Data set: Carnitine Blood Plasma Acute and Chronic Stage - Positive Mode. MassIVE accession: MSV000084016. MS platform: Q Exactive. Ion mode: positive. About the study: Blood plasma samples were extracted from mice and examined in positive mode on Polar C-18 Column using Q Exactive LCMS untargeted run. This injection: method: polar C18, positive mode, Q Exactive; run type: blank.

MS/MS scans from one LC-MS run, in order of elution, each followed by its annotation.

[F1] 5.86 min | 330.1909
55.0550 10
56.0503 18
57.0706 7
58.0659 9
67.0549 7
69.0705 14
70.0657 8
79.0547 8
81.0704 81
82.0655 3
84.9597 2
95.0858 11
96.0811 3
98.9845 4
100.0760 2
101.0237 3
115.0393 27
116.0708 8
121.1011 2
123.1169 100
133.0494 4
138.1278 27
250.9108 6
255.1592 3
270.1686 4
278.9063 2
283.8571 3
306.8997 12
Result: Likely formula C16H27NO6 ([M+H]+, ion C16H28NO6+). Class: Fatty Acyls.

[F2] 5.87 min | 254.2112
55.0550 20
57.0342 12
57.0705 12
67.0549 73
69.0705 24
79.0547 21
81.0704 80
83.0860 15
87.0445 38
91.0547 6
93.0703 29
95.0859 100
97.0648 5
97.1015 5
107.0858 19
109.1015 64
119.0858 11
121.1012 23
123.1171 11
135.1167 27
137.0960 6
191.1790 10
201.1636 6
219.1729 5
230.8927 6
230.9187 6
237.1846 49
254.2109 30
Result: Composition C15H28NO2+; not identified further.

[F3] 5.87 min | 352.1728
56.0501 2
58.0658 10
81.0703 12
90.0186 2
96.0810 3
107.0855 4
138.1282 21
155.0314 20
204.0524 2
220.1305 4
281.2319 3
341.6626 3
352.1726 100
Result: Likely formula C16H27NO6 ([M+Na]+, ion C16H27NNaO6+).

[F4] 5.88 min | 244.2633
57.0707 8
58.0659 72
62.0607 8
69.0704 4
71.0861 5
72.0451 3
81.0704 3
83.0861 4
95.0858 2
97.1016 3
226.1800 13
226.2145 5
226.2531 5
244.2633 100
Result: Likely formula C15H33NO ([M+H]+, ion C15H34NO+).

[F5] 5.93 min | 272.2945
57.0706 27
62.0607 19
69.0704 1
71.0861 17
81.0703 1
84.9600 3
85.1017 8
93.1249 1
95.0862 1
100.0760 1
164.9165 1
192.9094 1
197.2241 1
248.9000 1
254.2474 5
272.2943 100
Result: Composition C17H38NO+; not identified further.

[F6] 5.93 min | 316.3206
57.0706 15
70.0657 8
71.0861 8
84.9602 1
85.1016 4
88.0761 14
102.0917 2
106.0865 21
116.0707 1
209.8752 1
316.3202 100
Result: Composition C19H42NO2+; not identified further.

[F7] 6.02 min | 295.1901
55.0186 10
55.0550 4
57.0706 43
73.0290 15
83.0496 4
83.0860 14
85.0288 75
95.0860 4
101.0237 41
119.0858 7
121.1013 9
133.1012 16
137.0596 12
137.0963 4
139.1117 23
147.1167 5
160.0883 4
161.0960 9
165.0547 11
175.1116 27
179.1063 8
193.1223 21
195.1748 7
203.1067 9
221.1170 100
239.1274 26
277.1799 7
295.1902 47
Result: Likely formula C17H26O4 ([M+H]+, ion C17H27O4+).

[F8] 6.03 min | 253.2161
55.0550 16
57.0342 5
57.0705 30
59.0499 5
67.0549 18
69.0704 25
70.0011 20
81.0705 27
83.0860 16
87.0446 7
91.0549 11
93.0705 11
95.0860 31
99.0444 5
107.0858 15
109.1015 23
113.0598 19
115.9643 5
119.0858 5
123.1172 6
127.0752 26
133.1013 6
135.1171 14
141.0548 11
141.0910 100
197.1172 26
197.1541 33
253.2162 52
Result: Composition C16H29O2+; not identified further.

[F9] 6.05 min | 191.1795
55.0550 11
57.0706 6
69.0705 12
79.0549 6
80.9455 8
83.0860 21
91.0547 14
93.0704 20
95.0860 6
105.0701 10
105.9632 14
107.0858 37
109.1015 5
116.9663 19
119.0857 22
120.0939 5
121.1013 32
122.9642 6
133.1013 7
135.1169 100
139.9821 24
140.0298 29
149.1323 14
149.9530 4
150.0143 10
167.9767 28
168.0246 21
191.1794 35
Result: Composition C14H23+; not identified further.

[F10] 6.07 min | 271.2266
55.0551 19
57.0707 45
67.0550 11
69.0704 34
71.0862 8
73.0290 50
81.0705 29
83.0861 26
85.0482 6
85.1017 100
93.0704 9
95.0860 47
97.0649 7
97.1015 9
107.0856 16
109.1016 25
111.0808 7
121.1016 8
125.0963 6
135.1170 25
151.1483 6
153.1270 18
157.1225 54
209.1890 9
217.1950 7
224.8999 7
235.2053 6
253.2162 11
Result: Tentative composition C16H31O3+.

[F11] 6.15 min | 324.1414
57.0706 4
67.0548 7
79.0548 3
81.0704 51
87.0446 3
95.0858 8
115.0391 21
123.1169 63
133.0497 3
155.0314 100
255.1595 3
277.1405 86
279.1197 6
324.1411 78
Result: Likely formula C14H23NO6 ([M+Na]+, ion C14H23NNaO6+). Class: Fatty Acyls.

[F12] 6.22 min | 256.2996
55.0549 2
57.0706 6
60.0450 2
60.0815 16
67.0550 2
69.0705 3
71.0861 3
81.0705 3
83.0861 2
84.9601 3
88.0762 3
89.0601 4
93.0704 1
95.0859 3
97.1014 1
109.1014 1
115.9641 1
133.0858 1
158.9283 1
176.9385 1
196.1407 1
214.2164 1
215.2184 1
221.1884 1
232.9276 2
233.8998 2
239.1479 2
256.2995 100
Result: Composition C17H38N+; not identified further.

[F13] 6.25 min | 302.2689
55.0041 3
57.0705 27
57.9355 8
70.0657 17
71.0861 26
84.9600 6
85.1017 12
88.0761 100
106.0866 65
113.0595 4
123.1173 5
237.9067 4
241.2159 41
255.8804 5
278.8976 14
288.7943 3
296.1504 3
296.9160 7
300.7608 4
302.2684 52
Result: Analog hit: Lauryl diethanolamide | CCCCCCCCCCCC(=O)N(CCO)CCO | [M+H]+ | delta +14.0157 | +CH2. (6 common, 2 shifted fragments) That gives C17H35NO3 ([M+H]+). The scaffold is a hypothesis.

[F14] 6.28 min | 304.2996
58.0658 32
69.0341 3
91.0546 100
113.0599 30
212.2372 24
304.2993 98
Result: Benzododecinium, CCCCCCCCCCCC[N+](C)(C)Cc1ccccc1 or a close isomer (C21H38N, [M]+). Class: Benzene and substituted derivatives.
Structure candidates for C21H38N [M]+, most likely first: Benzododecinium, CCCCCCCCCCCC[N+](C)(C)Cc1ccccc1 (49%); none of these (51%)

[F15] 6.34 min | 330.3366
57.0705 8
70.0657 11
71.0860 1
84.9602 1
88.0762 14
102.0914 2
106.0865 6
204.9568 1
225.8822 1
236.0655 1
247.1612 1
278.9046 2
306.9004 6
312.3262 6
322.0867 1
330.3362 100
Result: Composition C20H44NO2+; not identified further.

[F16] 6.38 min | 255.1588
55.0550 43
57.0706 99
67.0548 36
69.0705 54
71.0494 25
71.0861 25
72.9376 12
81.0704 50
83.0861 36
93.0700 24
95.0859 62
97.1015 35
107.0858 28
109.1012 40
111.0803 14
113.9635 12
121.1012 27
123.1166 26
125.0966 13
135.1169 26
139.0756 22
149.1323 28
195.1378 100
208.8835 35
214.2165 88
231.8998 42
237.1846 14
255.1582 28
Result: Composition C14H23O4+; not identified further.

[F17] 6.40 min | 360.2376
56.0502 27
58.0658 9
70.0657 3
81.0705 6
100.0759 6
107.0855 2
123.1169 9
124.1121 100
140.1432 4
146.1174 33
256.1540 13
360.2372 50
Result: Tentative composition C18H34NO6+.

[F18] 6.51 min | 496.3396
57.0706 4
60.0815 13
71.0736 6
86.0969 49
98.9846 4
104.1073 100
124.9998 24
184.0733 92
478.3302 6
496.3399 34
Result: LPC 16:0, C24H50NO7P, [M+H]+; lysophosphatidylcholine by its class-specific fragments.

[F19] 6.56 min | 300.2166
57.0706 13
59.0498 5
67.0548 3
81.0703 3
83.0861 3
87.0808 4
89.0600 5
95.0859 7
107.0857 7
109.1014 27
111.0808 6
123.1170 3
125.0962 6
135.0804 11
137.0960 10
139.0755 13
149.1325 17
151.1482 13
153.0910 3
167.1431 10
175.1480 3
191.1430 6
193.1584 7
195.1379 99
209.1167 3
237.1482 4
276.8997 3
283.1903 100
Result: Composition C16H30NO4+; not identified further.

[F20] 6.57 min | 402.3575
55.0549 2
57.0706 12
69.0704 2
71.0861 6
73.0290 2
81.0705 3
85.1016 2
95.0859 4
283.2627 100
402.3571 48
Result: Composition C23H48NO4+; not identified further.

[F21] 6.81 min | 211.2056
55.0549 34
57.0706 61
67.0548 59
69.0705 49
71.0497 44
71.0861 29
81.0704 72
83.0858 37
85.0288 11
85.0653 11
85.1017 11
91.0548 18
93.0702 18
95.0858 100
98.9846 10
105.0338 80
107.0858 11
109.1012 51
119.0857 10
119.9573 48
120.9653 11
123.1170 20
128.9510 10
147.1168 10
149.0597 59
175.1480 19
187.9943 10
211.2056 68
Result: Composition C14H27O+; not identified further.

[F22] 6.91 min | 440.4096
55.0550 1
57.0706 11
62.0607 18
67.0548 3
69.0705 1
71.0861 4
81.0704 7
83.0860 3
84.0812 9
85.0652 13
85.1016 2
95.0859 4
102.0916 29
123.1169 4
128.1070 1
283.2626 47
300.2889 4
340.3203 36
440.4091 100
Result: Likely formula C27H53NO3 ([M+H]+, ion C27H54NO3+). Class: Fatty Acyls.
Structure candidates for C27H53NO3 [M+H]+, most likely first: CCCCCCCCCCCCCCCC(=O)OCCN1C(C)(C)CC(O)CC1(C)C (in silico) (20%); none of these (80%)
